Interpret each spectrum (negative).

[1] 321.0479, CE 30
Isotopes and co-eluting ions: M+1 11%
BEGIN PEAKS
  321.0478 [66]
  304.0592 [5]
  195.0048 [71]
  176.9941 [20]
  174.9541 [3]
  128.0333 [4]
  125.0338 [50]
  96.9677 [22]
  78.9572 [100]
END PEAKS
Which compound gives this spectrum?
Fragments: 195.0048 C5H8O6P-, 176.9941 C5H6O5P-. Putatively Thymidine 5'-monophosphate (C10H15N2O8P, [M-H]-): O=c1[nH]c(=O)c(C)cn1C1CC(O)C(COP(=O)(O)O)O1 Isomers are not excluded. RT 5.7 min.

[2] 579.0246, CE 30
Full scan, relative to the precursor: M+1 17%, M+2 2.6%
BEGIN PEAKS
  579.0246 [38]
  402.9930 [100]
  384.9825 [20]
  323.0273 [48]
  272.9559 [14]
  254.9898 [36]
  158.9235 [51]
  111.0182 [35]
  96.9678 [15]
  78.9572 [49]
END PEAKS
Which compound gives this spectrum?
Uridine 5'-diphosphoglucuronic acid, C15H22N2O18P2, [M-H]-, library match (level 2). SMILES O=C(O)C1OC(OP(=O)(O)OP(=O)(O)OCC2OC(n3ccc(O)nc3=O)C(O)C2O)C(O)C(O)C1O Stereochemistry is not determined. RT 5.8 min.

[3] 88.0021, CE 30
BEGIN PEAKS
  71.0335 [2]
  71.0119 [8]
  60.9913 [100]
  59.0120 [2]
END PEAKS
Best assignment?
Unassigned. RT 5.3 min.

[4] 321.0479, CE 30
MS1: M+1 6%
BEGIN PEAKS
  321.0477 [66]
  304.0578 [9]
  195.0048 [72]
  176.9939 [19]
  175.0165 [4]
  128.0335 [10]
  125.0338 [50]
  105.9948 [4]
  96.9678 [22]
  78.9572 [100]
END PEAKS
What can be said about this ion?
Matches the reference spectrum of Thymidine 5'-monophosphate. Formula C10H15N2O8P, ion [M-H]-, structure Cc1cn(C2CC(O)C(COP(=O)(O)O)O2)c(=O)[nH]c1=O. Regioisomers cannot be ruled out by MS2. RT 5.1 min.

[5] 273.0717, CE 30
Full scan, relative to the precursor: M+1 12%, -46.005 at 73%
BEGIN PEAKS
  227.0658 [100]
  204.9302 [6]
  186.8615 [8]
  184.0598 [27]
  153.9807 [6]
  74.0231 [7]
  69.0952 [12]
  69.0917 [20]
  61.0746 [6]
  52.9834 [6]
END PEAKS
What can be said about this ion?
Fragment formulas: 227.0658 C9H11N2O5-, 184.0598 C8H10NO4-. The ion is C10H13N2O7-. RT 5.9 min.

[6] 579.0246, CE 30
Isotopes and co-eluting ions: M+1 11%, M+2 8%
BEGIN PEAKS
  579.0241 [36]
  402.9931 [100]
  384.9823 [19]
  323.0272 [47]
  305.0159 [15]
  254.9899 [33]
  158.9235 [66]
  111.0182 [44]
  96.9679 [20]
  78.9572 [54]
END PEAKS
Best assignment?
The precursor loses C6H8O6 (an anhydro-hexuronic acid) to 402.9931. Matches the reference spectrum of Uridine 5'-diphosphoglucuronic acid. Formula C15H22N2O18P2, ion [M-H]-, structure O=C(O)C1OC(OP(=O)(O)OP(=O)(O)OCC2OC(n3ccc(O)nc3=O)C(O)C2O)C(O)C(O)C1O. No standard was run, so an isomer is possible. RT 5.7 min.

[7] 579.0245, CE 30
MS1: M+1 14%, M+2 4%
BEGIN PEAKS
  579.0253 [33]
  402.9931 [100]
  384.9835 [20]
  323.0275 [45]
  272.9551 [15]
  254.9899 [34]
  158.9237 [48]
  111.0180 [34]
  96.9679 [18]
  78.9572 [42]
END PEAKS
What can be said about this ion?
Fragment formulas: 402.9931 C9H13N2O12P2-, 272.9551 C5H7O9P2-, 254.9899 C6H8O9P-. Putatively Uridine 5'-diphosphoglucuronic acid (C15H22N2O18P2, [M-H]-): C1(O)C(OP(=O)(O)OP(=O)(O)OCC2OC(n3ccc(O)nc3=O)C(O)C2O)OC(C(=O)O)C(O)C1O Regioisomers cannot be ruled out by MS2. RT 5.6 min.

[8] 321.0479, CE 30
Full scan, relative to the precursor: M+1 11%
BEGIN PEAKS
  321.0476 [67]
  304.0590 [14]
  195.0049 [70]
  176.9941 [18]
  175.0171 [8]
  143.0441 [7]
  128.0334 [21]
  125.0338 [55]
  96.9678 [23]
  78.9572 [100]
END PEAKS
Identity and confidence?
Assigned ions: 195.0049 C5H8O6P-, 176.9941 C5H6O5P-. Thymidine 5'-monophosphate, C10H15N2O8P, [M-H]-, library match (level 2). SMILES Cc1cn(C2CC(O)C(COP(=O)(O)O)O2)c(=O)[nH]c1=O Regioisomers cannot be ruled out by MS2. RT 5.3 min.

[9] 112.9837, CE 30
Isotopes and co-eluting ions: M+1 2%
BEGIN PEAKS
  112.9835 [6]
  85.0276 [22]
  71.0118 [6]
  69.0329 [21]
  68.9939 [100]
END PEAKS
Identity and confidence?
No confident match or formula. RT 5.3 min.

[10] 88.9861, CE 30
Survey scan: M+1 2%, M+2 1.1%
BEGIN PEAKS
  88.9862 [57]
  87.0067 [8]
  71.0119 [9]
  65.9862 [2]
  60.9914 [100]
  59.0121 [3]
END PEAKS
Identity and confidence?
Not annotated. RT 5.6 min.

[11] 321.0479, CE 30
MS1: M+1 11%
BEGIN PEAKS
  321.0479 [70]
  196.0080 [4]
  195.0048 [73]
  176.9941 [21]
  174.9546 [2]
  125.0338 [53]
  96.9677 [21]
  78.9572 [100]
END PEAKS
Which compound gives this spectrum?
Fragments: 195.0048 C5H8O6P-, 176.9941 C5H6O5P-. Thymidine 5'-monophosphate, C10H15N2O8P, [M-H]-, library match (level 2). SMILES Cc1cn(C2CC(O)C(COP(=O)(O)O)O2)c(=O)[nH]c1=O Stereochemistry is not determined. RT 5.8 min.

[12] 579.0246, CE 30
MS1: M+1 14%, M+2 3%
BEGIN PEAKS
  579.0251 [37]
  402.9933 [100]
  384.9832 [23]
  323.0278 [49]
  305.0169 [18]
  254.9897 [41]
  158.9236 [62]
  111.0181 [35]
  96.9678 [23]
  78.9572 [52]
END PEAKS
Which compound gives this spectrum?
Losses: C6H8O6 (an anhydro-hexuronic acid) to 402.9933. [M-H]- of Uridine 5'-diphosphoglucuronic acid (C15H22N2O18P2); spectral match. O=C(O)C1OC(OP(=O)(O)OP(=O)(O)OCC2OC(n3ccc(O)nc3=O)C(O)C2O)C(O)C(O)C1O A positional isomer or stereoisomer could give the same spectrum. RT 5.9 min.

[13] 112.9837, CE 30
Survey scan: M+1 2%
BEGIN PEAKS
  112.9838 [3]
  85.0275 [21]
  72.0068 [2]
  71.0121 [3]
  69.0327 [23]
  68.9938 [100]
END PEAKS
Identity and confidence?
No confident match or formula. RT 5.9 min.

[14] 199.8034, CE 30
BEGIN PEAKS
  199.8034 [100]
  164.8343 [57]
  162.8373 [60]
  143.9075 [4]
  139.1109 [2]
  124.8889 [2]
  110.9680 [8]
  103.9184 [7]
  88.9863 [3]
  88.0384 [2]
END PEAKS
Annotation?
No confident match or formula. RT 5.0 min.

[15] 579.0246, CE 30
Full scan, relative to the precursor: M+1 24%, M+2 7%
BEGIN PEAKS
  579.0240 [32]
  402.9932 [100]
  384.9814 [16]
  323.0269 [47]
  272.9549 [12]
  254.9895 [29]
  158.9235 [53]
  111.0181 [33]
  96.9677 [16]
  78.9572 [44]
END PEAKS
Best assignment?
Main product ions: 402.9932 C9H13N2O12P2-, 384.9814 C9H11N2O11P2-, 323.0269 C9H12N2O9P-, 254.9895 C6H8O9P-. Level 2: Uridine 5'-diphosphoglucuronic acid | C15H22N2O18P2 | [M-H]- | C1(OP(=O)(O)OP(=O)(O)OCC2OC(n3ccc(O)nc3=O)C(O)C2O)OC(C(=O)O)C(O)C(O)C1O A positional isomer or stereoisomer could give the same spectrum. RT 5.3 min.

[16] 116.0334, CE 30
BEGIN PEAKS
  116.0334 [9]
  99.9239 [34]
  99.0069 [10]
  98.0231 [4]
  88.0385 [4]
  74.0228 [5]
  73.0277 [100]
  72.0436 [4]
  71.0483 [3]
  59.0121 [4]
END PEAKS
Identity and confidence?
No confident match or formula. RT 5.6 min.

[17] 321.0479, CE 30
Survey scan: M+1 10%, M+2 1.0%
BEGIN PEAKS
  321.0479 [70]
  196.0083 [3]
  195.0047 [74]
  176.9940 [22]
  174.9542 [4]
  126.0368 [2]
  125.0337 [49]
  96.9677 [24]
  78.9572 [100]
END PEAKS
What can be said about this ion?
Fragment formulas: 195.0047 C5H8O6P-, 176.9940 C5H6O5P-. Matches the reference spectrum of Thymidine 5'-monophosphate. Formula C10H15N2O8P, ion [M-H]-, structure Cc1cn(C2CC(O)C(COP(=O)(O)O)O2)c(=O)[nH]c1=O. RT 5.9 min.

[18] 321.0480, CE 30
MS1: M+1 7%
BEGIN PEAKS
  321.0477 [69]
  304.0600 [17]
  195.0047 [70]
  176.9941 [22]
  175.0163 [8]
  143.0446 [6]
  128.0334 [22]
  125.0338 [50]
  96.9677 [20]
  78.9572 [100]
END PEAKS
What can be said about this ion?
Peaks explained: 195.0047 C5H8O6P-, 176.9941 C5H6O5P-. Neutral formula C10H15N2O8P ([M-H]-); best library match Thymidine 5'-monophosphate, SMILES Cc1cn(C2CC(O)C(COP(=O)(O)O)O2)c(=O)[nH]c1=O. Isomers are not excluded. RT 5.6 min.

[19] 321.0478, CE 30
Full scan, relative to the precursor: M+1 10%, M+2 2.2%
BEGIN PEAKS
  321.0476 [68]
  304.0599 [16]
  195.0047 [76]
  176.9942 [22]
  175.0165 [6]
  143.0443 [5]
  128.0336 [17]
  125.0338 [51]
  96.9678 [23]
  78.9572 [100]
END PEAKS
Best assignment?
Fragments: 195.0047 C5H8O6P-, 176.9942 C5H6O5P-. Thymidine 5'-monophosphate, C10H15N2O8P, [M-H]-, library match (level 2). SMILES Cc1cn(C2CC(O)C(COP(=O)(O)O)O2)c(=O)[nH]c1=O No standard was run, so an isomer is possible. RT 5.2 min.

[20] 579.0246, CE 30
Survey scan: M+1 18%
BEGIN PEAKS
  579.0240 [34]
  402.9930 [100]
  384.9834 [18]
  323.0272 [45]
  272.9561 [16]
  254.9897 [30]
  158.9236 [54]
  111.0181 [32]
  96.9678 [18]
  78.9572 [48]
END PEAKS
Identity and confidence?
Assigned ions: 402.9930 C9H13N2O12P2-, 254.9897 C6H8O9P-. Uridine 5'-diphosphoglucuronic acid, C15H22N2O18P2, [M-H]-, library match (level 2). SMILES c1(O)ccn(C2OC(COP(=O)(O)OP(=O)(O)OC3OC(C(=O)O)C(O)C(O)C3O)C(O)C2O)c(=O)n1 A positional isomer or stereoisomer could give the same spectrum. RT 5.4 min.

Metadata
Organism or sample type: Homo sapiens
Sample: treatment: nicotinamide 10 mM for 6 h, then pyruvate deprivation; method: negative mode, HSS T3 reversed phase; material: colorectal cancer cells; time: 72 h pyruvate deprivation; genotype: wild type (negative control shRNA); strain: RKO
Study: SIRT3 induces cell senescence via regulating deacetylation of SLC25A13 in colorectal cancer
